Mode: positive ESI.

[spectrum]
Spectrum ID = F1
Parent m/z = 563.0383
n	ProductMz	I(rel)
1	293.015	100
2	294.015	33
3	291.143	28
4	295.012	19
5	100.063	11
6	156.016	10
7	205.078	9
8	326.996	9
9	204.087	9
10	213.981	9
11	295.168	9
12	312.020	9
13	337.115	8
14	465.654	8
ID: Unknown. tR 132 s.

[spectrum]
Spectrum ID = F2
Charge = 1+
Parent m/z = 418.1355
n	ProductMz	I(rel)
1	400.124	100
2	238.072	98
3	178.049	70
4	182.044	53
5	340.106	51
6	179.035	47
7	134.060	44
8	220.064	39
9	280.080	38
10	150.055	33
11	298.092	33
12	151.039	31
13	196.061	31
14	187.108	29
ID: Likely formula C17H23NO11 ([M+H]+, ion C17H24NO11+). Confidence 0.94. tR 126 s.
Fragment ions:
400.124 C17H22NO10+ (H2O lost)
298.092 C13H16NO7+ (C4H8O4 lost)
280.080 C13H14NO6+ (C4H10O5 lost)
238.072 C11H12NO5+ (C6H12O6 lost)
196.061 C9H10NO4+
179.035 C9H7O4+
151.039 C8H7O3+
150.055 C8H8NO2+
134.060 C8H8NO+
Ranked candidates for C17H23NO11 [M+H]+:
CC(=O)NC1C(O)C=C(C(=O)O)OC1C(OC(C)=O)C(COC(C)=O)OC(C)=O 18%
none of these 82%

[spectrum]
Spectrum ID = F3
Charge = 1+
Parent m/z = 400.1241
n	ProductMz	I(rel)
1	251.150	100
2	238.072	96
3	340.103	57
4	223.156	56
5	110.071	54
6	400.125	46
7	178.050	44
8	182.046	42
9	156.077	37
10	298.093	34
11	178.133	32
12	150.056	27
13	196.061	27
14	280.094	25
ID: Composition C17H22NO10+; not identified further. This ion alone may not settle the call. Confidence 0.98. tR 123 s.
Fragment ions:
400.125 C17H22NO10+ (precursor)
340.103 C15H18NO8+ (C2H4O2 lost)
298.093 C13H16NO7+ (C4H6O3 lost)
280.094 C14H16O6+•
251.150 C14H21NO3+•
238.072 C11H12NO5+ (C6H10O5 lost)
196.061 C9H10NO4+
182.046 C8H8NO4+
178.050 C9H8NO3+

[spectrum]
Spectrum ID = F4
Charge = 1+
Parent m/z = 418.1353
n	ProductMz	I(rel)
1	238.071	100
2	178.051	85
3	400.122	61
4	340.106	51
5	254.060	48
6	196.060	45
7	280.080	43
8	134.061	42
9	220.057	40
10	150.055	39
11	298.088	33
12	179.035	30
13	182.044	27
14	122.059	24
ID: Likely formula C17H23NO11 ([M+H]+, ion C17H24NO11+). Confidence 0.95. tR 123 s.
Fragment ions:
400.122 C17H22NO10+ (H2O lost)
238.071 C11H12NO5+ (C6H12O6 lost)
196.060 C9H10NO4+
182.044 C8H8NO4+
179.035 C9H7O4+
150.055 C8H8NO2+
Ranked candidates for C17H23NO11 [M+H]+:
CC(=O)NC1C(O)C=C(C(=O)O)OC1C(OC(C)=O)C(COC(C)=O)OC(C)=O 18%
none of these 82%

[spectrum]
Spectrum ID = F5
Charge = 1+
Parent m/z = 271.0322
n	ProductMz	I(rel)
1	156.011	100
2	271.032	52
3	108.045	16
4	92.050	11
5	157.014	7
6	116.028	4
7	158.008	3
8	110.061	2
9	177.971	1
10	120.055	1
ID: Level 2: sulfamethizole | C9H10N4O2S2 | [M+H]+ | Cc1nnc(NS(=O)(=O)c2ccc(N)cc2)s1. Belongs to Benzene and substituted derivatives. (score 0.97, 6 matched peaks). tR 131 s.
Fragment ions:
271.032 C9H11N4O2S2+ (precursor)
156.011 C6H6NO2S+ (*S(=O)(=O)c1ccc(N)cc1)
116.028 C3H6N3S+ (C6H5NO2S lost)
108.045 C6H6NO+ (C3H5N3OS2 lost)
92.050 C6H6N+ (*c1ccc(N)cc1)

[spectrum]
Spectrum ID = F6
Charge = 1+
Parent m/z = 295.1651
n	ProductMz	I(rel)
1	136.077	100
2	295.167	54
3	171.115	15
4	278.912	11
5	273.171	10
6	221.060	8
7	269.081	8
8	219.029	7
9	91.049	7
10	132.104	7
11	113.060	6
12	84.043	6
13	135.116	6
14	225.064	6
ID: Likely formula C15H22N2O4 ([M+H]+, ion C15H23N2O4+). Class: Carboxylic acids and derivatives. Confidence 0.92. tR 109 s.
Fragment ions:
295.167 C15H23N2O4+ (precursor)
136.077 C8H10NO+ (C7H13NO3 lost)
135.116 C10H15+ (C5H8N2O4 lost)
113.060 C6H9O2+ (C9H14N2O2 lost)
Ranked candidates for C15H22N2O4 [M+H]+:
H-Tyr-Leu-OH, CC(C)CC(NC(=O)C(N)Cc1ccc(O)cc1)C(=O)O 8%
CC(C)CC(NC(=O)C(N)Cc1cccc(O)c1)C(=O)O (in silico) 3%
none of these 89%

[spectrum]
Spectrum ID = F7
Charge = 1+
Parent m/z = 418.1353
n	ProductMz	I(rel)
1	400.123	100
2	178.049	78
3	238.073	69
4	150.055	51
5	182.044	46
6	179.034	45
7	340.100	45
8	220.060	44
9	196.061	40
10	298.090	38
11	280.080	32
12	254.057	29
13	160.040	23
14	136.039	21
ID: Likely formula C17H23NO11 ([M+H]+, ion C17H24NO11+). Confidence 0.96. tR 125 s.
Fragment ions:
400.123 C17H22NO10+ (H2O lost)
254.057 C15H10O4+•
220.060 C11H10NO4+ (C6H14O7 lost)
196.061 C9H10NO4+
179.034 C9H7O4+
160.040 C9H6NO2+
150.055 C8H8NO2+
136.039 C7H6NO2+
Ranked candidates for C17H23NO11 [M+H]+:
CC(=O)NC1C(O)C=C(C(=O)O)OC1C(OC(C)=O)C(COC(C)=O)OC(C)=O 19%
none of these 81%

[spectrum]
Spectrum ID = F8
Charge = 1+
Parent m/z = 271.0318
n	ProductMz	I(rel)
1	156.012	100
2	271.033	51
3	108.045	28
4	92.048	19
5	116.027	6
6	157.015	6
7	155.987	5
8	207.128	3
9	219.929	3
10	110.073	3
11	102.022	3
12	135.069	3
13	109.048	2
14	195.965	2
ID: Best structure, with high confidence: sulfamethizole, Cc1nnc(NS(=O)(=O)c2ccc(N)cc2)s1 (C9H10N4O2S2, [M+H]+). Class: Benzene and substituted derivatives. Confidence 0.91. tR 129 s.
Fragment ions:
271.033 C9H11N4O2S2+ (precursor)
156.012 C6H6NO2S+ (*S(=O)(=O)c1ccc(N)cc1)
155.987 C4H2N3O2S+ (C5H9NS lost)
108.045 C6H6NO+ (C3H5N3OS2 lost)
Ranked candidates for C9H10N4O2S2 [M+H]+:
sulfamethizole, Cc1nnc(NS(=O)(=O)c2ccc(N)cc2)s1 91%
none of these 9%

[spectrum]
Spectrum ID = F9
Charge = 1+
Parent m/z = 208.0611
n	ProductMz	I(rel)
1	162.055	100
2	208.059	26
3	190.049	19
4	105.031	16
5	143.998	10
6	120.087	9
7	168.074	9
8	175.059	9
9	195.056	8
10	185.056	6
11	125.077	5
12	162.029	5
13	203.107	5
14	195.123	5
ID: Composition C10H10NO4+; not identified further. Confidence 0.99. tR 88 s.
Fragment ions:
208.059 C10H10NO4+ (precursor)
190.049 C10H8NO3+ (H2O lost)
162.055 C9H8NO2+ (CH2O2 lost)

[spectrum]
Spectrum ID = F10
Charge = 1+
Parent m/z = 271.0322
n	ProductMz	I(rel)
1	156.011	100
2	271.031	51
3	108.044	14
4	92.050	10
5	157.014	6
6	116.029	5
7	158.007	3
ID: Neutral formula C9H10N4O2S2 ([M+H]+); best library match sulfamethizole, SMILES Cc1nnc(NS(=O)(=O)c2ccc(N)cc2)s1. Belongs to Benzenoids > Benzene and substituted derivatives. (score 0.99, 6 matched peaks). tR 130 s.
Fragment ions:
271.031 C9H11N4O2S2+ (precursor)
156.011 C6H6NO2S+ (*S(=O)(=O)c1ccc(N)cc1)
108.044 C6H6NO+ (C3H5N3OS2 lost)
92.050 C6H6N+ (*c1ccc(N)cc1)

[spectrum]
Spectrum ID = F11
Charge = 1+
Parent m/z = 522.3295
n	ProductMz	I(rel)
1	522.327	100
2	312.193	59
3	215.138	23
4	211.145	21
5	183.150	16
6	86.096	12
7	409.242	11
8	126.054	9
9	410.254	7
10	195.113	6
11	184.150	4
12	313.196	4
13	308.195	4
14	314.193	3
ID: Likely formula C26H43N5O6 ([M+H]+, ion C26H44N5O6+). Class: Polypeptides. Confidence 0.95. tR 148 s.
Fragment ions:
522.327 C26H44N5O6+ (precursor)
312.193 C15H26N3O4+
211.145 C11H19N2O2+
195.113 C10H15N2O2+
183.150 C10H19N2O+
126.054 C4H6N4O+•
86.096 C5H12N+
Ranked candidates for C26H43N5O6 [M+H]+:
CCC(C)C(N)C(=O)N1CCCC1C(=O)N1CCCC1C(=O)N1CCCC1C(=O)NC(C(=O)O)C(C)C (in silico) 8%
CC(C)CC(N)C(=O)N1CCCC1C(=O)N1CCCC1C(=O)N1CCCC1C(=O)NC(C(=O)O)C(C)C (in silico) 8%
none of these 84%

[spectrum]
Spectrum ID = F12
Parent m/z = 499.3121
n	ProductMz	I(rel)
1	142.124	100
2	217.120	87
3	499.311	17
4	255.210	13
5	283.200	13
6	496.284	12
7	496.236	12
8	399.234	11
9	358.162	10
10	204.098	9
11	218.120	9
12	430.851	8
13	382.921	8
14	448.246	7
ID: No confident match or formula. tR 147 s.

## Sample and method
Organism or sample type: Homo sapiens
Instrument: impact
Study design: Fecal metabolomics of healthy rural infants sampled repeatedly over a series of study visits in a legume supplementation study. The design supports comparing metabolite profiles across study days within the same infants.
This injection: clinical group: healthy; extract: ethanol-water (9:1); method: C18 reverse phase, ESI positive, Maxis Impact HD; material: feces; time: day 0
Dataset: Malawi Legume Study
